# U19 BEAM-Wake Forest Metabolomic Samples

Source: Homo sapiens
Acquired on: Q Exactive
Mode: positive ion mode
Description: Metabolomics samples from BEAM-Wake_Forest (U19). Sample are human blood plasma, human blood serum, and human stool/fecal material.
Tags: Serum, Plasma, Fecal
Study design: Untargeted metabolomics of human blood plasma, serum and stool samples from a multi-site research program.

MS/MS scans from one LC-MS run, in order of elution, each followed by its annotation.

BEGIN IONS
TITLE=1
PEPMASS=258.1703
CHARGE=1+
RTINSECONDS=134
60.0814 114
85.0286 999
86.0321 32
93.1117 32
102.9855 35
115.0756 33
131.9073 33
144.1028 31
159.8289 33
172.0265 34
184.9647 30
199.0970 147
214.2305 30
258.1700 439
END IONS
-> [M+H]+ of CAR 6:1, C13H23NO4 (rule-based lipid annotation). Double-bond position and branching are not determined.
Annotated peaks: 258.1700 C13H24NO4+ precursor | 199.0970 C10H15O4+ loss of C3H9N | 85.0286 C4H5O2+ | 60.0814 C3H10N+

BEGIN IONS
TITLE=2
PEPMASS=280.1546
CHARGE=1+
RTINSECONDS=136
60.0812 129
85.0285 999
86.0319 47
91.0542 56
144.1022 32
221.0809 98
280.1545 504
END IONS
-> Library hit: Phenylacetyl-carnitine; C15H22NO4; [M]+; C[N+](C)(C)CC(CC(=O)O)OC(=O)Cc1ccccc1. Isomers are not excluded.
Annotated peaks: 280.1545 C15H22NO4+ precursor | 221.0809 C12H13O4+ loss of C3H9N | 144.1022 C7H14NO2+ | 91.0542 C7H7+ benzyl/tropylium | 85.0285 C4H5O2+ acylcarnitine marker | 60.0812 C3H10N+ protonated trimethylamine

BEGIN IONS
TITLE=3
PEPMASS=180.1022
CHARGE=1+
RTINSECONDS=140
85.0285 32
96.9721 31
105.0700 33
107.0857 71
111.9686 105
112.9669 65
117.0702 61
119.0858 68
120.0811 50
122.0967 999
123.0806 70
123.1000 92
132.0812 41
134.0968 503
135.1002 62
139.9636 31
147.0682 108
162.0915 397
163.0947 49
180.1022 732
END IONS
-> Likely formula C10H13NO2 ([M+H]+, ion C10H14NO2+). Likely class: Benzene and substituted derivatives.
Annotated peaks: 180.1022 C10H14NO2+ precursor | 162.0915 C10H12NO+ loss of H2O | 147.0682 C9H9NO+• | 134.0968 C9H12N+ loss of CH2O2 | 132.0812 C9H10N+ loss of CH4O2 | 123.0806 C8H11O+ loss of C2H3NO | 122.0967 C8H12N+ loss of C2H2O2 | 120.0811 C8H10N+ loss of C2H4O2 | 119.0858 C9H11+ loss of CH3NO2 | 117.0702 C9H9+ loss of CH5NO2 | 107.0857 C8H11+ loss of C2H3NO2

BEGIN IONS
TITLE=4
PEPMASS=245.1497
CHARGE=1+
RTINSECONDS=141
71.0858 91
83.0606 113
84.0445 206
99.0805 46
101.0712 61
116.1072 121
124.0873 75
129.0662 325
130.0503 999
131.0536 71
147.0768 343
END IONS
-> Level 2: C11H20N2O4 | [M+H]+ | CCCCCC(=O)NC(CCC(N)=O)C(=O)O.
Annotated peaks: 147.0768 C5H11N2O3+ loss of C6H10O | 130.0503 C5H8NO3+ | 129.0662 C5H9N2O2+ | 116.1072 C6H14NO+ | 101.0712 C4H9N2O+ | 99.0805 C6H11O+ | 84.0445 C4H6NO+ | 83.0606 C4H7N2+ | 71.0858 C5H11+

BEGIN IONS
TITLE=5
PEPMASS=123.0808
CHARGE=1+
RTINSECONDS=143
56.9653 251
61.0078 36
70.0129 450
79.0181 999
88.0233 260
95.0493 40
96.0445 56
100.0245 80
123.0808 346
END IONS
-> Likely formula C8H10O ([M+H]+, ion C8H11O+).
Annotated peaks: 123.0808 C8H11O+ precursor | 95.0493 C6H7O+ loss of C2H4 | 79.0181 C5H3O+ loss of C3H8

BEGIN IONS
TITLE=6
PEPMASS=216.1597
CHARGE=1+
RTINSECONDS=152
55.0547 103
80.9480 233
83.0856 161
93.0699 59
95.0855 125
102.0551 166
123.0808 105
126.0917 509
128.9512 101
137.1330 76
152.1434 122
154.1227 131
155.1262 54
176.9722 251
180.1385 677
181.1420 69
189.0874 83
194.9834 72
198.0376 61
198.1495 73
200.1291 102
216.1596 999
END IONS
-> Ion formula C11H22NO3+; adduct and structure open.
Annotated peaks: 216.1596 C11H22NO3+ precursor | 200.1291 C10H18NO3+ loss of CH4 | 198.1495 C11H20NO2+ loss of H2O | 180.1385 C11H18NO+ loss of 2 H2O | 154.1227 C9H16NO+ loss of C2H6O2 | 152.1434 C10H18N+ loss of CH2O2 + H2O | 137.1330 C10H17+ loss of CH5NO3 | 126.0917 C7H12NO+ loss of C4H10O2 | 123.0808 C8H11O+ loss of C3H11NO2 | 102.0551 C4H8NO2+ | 95.0855 C7H11+ | 93.0699 C7H9+ | 83.0856 C6H11+ | 55.0547 C4H7+

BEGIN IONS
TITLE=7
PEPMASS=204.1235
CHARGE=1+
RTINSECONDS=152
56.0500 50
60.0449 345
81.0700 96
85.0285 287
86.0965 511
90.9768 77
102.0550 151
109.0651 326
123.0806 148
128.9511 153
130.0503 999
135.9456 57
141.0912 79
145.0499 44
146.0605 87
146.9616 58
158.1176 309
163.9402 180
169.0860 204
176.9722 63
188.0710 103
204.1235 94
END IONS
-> Ion formula C9H18NO4+; adduct and structure open. Likely class: Carboxylic acids and derivatives.
Annotated peaks: 204.1235 C9H18NO4+ precursor | 169.0860 C9H13O3+ loss of H2O + NH3 | 158.1176 C8H16NO2+ loss of CH2O2 | 145.0499 C6H9O4+ loss of C3H9N | 141.0912 C8H13O2+ loss of CH5NO2 | 130.0503 C5H8NO3+ loss of C4H10O | 123.0806 C8H11O+ loss of CH7NO3 | 109.0651 C7H9O+ loss of C2H9NO3 | 102.0550 C4H8NO2+ | 86.0965 C5H12N+ | 85.0285 C4H5O2+ | 81.0700 C6H9+ | 60.0449 C2H6NO+ | 56.0500 C3H6N+

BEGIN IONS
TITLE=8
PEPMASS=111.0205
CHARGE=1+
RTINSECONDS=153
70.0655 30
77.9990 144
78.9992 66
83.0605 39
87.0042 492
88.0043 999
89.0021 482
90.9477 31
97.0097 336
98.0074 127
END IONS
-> Not annotated.

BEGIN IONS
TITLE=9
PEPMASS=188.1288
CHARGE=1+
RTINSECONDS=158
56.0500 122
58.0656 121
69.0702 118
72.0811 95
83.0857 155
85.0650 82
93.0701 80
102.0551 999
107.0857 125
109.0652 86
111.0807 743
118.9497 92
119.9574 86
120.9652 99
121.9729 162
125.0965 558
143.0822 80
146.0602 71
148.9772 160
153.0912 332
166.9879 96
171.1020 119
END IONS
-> Ion formula C9H18NO3+; adduct and structure open.
Annotated peaks: 171.1020 C9H15O3+ loss of NH3 | 153.0912 C9H13O2+ loss of H2O + NH3 | 125.0965 C8H13O+ loss of CH5NO2 | 111.0807 C7H11O+ loss of C2H7NO2 | 109.0652 C7H9O+ loss of C2H9NO2 | 107.0857 C8H11+ loss of CH7NO3 | 102.0551 C4H8NO2+ loss of C5H10O | 93.0701 C7H9+ loss of C2H9NO3 | 85.0650 C5H9O+ | 83.0857 C6H11+ | 72.0811 C4H10N+ | 69.0702 C5H9+ | 58.0656 C3H8N+ | 56.0500 C3H6N+

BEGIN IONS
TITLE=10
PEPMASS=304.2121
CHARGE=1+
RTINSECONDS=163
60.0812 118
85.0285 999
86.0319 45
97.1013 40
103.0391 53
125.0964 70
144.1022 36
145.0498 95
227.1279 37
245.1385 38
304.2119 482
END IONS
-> CAR 8:0;O, C15H29NO5, [M+H]+; acylcarnitine by its class-specific fragments. The places of the oxygens and of any double bond are not determined.
Annotated peaks: 304.2119 C15H30NO5+ precursor | 145.0498 C6H9O4+ | 125.0964 C8H13O+ | 103.0391 C4H7O3+ | 85.0285 C4H5O2+ | 60.0812 C3H10N+

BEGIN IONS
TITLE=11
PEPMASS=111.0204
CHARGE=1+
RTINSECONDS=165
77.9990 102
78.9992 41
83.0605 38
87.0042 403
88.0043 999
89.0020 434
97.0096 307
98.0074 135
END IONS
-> Unassigned.

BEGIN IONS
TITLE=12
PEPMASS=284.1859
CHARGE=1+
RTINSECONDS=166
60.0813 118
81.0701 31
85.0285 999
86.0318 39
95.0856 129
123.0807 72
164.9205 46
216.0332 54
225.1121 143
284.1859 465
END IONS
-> Level 3: CAR 8:2 | C15H25NO4 | [M+H]+. Double-bond position and branching are not determined.
Annotated peaks: 284.1859 C15H26NO4+ precursor | 225.1121 C12H17O4+ loss of C3H9N | 123.0807 C8H11O+ | 95.0856 C7H11+ | 85.0285 C4H5O2+ | 60.0813 C3H10N+
